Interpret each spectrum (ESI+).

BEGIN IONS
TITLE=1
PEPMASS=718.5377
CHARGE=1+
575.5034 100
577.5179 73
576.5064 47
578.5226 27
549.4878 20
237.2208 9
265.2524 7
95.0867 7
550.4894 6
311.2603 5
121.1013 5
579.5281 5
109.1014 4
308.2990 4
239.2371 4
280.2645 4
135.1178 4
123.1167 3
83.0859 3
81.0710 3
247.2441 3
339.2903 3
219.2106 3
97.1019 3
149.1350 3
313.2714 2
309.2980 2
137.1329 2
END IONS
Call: PE 34:1, C39H76NO8P, [M+H]+; phosphatidylethanolamine by its class-specific fragments. Sum composition; the individual chains are not resolved. Retention time: 397 s.
Peak assignments: 95.0867 = C7H11+; 109.1014 = C8H13+; 121.1013 = C9H13+; 239.2371 = C16H31O+; 280.2645 = C18H34NO+; 311.2603 = C19H35O3+

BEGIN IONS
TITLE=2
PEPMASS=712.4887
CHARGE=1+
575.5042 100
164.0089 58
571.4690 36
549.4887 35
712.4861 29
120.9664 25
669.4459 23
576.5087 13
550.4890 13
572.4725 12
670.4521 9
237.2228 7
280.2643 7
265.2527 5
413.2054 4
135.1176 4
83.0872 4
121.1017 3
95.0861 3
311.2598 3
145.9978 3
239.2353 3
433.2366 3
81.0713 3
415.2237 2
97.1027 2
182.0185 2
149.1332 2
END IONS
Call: Ion C37H72NNaO8P+, likely [M+Na]+ of C37H72NO8P; structure open. (p = 0.93). Retention time: 399 s.
Peak assignments: 164.0089 = C2H8NNaO4P+; 237.2228 = C16H29O+; 280.2643 = C18H34NO+; 575.5042 = C35H68NaO4+; 712.4861 = C37H72NNaO8P+ (precursor)

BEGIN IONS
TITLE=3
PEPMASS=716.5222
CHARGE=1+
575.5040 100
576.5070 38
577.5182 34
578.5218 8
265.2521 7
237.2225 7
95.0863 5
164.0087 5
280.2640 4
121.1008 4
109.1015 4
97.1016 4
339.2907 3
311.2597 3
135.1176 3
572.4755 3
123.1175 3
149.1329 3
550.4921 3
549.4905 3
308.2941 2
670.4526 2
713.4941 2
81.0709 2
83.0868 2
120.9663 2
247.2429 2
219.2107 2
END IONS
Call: phosphatidylethanolamine; PE 34:2; C39H74NO8P; [M+H]+. Sum composition; the individual chains are not resolved. Retention time: 400 s.
Peak assignments: 95.0863 = C7H11+; 121.1008 = C9H13+; 237.2225 = C16H29O+; 280.2640 = C18H34NO+; 575.5040 = C37H67O4+

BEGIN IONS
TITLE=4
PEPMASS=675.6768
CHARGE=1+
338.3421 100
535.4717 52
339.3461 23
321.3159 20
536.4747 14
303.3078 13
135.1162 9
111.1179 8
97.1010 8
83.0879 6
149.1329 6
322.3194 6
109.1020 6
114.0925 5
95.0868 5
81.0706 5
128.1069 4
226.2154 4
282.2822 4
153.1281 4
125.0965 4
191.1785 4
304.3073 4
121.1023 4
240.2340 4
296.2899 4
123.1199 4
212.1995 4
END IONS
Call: Ion formula C44H87N2O2+; adduct and structure open. (p = 0.91). Retention time: 413 s.
Peak assignments: 81.0706 = C6H9+; 95.0868 = C7H11+; 97.1010 = C7H13+; 109.1020 = C8H13+; 111.1179 = C8H15+; 114.0925 = C6H12NO+; 128.1069 = C7H14NO+; 149.1329 = C11H17+; 153.1281 = C10H17O+; 321.3159 = C22H41O+; 338.3421 = C22H44NO+

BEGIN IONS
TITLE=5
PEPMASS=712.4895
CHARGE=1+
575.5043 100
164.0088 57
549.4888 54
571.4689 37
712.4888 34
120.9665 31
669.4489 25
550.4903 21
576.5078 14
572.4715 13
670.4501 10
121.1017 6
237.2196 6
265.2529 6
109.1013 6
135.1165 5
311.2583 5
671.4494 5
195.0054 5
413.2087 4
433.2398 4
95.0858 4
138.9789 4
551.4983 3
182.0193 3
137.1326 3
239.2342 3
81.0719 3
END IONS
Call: Ion C37H72NNaO8P+, likely [M+Na]+ of C37H72NO8P; structure open. (p = 0.93). Retention time: 438 s.
Peak assignments: 109.1013 = C8H13+; 121.1017 = C9H13+; 135.1165 = C10H15+; 164.0088 = C2H8NNaO4P+; 237.2196 = C14H30NaO+; 265.2529 = C18H33O+; 311.2583 = C19H35O3+; 413.2087 = C19H35NaO6P+; 575.5043 = C35H68NaO4+; 669.4489 = C35H67NaO8P+ (loss of C2H5N); 712.4888 = C37H72NNaO8P+ (precursor)

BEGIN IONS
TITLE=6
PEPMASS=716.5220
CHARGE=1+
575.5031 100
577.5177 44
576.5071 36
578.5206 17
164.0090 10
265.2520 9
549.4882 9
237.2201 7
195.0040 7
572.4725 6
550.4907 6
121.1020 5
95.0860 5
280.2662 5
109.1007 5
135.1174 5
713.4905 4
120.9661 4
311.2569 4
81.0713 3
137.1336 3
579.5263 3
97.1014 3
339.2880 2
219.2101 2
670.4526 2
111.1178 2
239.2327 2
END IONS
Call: [M+H]+ of PE 34:2, C39H74NO8P (rule-based lipid annotation). Only the total of carbons and double bonds is known. Retention time: 439 s.
Peak assignments: 95.0860 = C7H11+; 109.1007 = C8H13+; 121.1020 = C9H13+; 135.1174 = C10H15+; 549.4882 = C35H65O4+

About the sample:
Organism or sample type: Escherichia coli
MS platform: impact HD
Sample metadata: genotype: carries pCap05 vector with Akkermansia BGC; strain: BL21; extract: methanol-water (4:1)
Data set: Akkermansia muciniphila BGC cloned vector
Tags: Gut microbiome, Akkermansia muciniphila
Repository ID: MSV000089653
